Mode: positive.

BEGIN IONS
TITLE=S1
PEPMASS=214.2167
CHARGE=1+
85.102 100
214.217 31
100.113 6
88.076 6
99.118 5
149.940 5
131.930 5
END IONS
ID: The ion is C13H28NO+. Estimated probability 0.99. Retention time: 10.2 min.
Assigned peaks: m/z 85.102 C6H13+ | m/z 88.076 C4H10NO+ | m/z 99.118 C7H15+ | m/z 100.113 C6H14N+ | m/z 214.217 precursor

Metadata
MS platform: Q Exactive
Run type: blank
Dataset: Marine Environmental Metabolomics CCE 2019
